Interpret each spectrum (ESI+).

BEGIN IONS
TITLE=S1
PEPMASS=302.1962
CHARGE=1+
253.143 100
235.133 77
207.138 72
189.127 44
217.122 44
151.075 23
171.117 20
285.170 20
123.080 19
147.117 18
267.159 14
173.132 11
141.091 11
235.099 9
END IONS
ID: Ion formula C15H28NO5+; adduct and structure open. Estimated probability 1.00. Elutes at 436 s.
Peak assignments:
  m/z 123.080 C8H11O+
  m/z 141.091 C8H13O2+
  m/z 147.117 C11H15+
  m/z 151.075 C9H11O2+
  m/z 171.117 C13H15+
  m/z 173.132 C13H17+
  m/z 189.127 C13H17O+
  m/z 207.138 C13H19O2+ loss of C2H9NO3
  m/z 217.122 C14H17O2+ loss of CH11NO3
  m/z 235.133 C14H19O3+ loss of CH9NO2
  m/z 253.143 C14H21O4+ loss of CH7NO
  m/z 267.159 C15H23O4+ loss of H2O + NH3
  m/z 285.170 C15H25O5+ loss of NH3

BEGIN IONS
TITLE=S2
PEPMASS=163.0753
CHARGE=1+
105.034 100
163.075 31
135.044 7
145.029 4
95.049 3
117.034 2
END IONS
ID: Ion formula C10H11O2+; adduct and structure open. Estimated probability 1.00. Elutes at 436 s.
Peak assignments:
  m/z 105.034 C7H5O+ loss of C3H6O
  m/z 135.044 C8H7O2+ loss of C2H4
  m/z 163.075 C10H11O2+ precursor

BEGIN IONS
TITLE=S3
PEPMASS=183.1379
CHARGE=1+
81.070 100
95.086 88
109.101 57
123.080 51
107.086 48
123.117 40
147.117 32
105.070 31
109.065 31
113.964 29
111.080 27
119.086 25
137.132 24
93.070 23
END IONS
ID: Ion formula C11H19O2+; adduct and structure open. Estimated probability 1.00. Elutes at 438 s.
Peak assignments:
  m/z 81.070 C6H9+
  m/z 93.070 C7H9+ loss of C4H10O2
  m/z 95.086 C7H11+ loss of C4H8O2
  m/z 105.070 C8H9+ loss of C3H10O2
  m/z 107.086 C8H11+ loss of C3H8O2
  m/z 109.065 C7H9O+ loss of C4H10O
  m/z 109.101 C8H13+ loss of C3H6O2
  m/z 111.080 C7H11O+ loss of C4H8O
  m/z 119.086 C9H11+ loss of C2H8O2
  m/z 123.080 C8H11O+ loss of C3H8O
  m/z 123.117 C9H15+ loss of C2H4O2
  m/z 137.132 C10H17+ loss of CH2O2
  m/z 147.117 C11H15+ loss of 2 H2O

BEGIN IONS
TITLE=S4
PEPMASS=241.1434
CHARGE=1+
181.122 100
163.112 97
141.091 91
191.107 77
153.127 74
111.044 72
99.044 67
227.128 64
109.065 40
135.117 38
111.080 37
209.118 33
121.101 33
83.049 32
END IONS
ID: Ion formula C13H21O4+; adduct and structure open. Possibly formed in the source. Estimated probability 0.99. Elutes at 439 s.
Peak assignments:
  m/z 83.049 C5H7O+
  m/z 99.044 C5H7O2+
  m/z 109.065 C7H9O+
  m/z 111.044 C6H7O2+
  m/z 111.080 C7H11O+
  m/z 121.101 C9H13+
  m/z 135.117 C10H15+
  m/z 141.091 C8H13O2+
  m/z 153.127 C10H17O+ loss of C3H4O3
  m/z 163.112 C11H15O+ loss of C2H6O3
  m/z 181.122 C11H17O2+ loss of C2H4O2
  m/z 191.107 C12H15O2+ loss of CH6O2
  m/z 209.118 C12H17O3+ loss of CH4O
  m/z 227.128 C12H19O4+ loss of CH2

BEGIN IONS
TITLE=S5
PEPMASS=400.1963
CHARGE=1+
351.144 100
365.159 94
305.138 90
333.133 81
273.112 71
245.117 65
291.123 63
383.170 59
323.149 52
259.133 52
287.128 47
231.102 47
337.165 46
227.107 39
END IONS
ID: Ion C19H30NO8+, likely [M+NH4]+ of C19H26O8; structure open. Estimated probability 0.98. Elutes at 439 s.
Peak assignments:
  m/z 259.133 C16H19O3+
  m/z 273.112 C16H17O4+
  m/z 287.128 C17H19O4+
  m/z 291.123 C16H19O5+
  m/z 305.138 C17H21O5+ loss of C2H9NO3
  m/z 323.149 C17H23O6+ loss of C2H7NO2
  m/z 333.133 C18H21O6+ loss of CH9NO2
  m/z 337.165 C18H25O6+ loss of CH5NO2
  m/z 351.144 C18H23O7+ loss of CH7NO
  m/z 365.159 C19H25O7+ loss of H2O + NH3
  m/z 383.170 C19H27O8+ loss of NH3

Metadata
Acquired on: Q Exactive
Preparation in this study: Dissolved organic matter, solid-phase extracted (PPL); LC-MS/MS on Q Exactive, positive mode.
Sample: method: Q Exactive, positive mode, MS2; material: dissolved organic matter
Dataset: DOM Interlab-LCMS Lab1
Tags: DOM, Interlab compariso
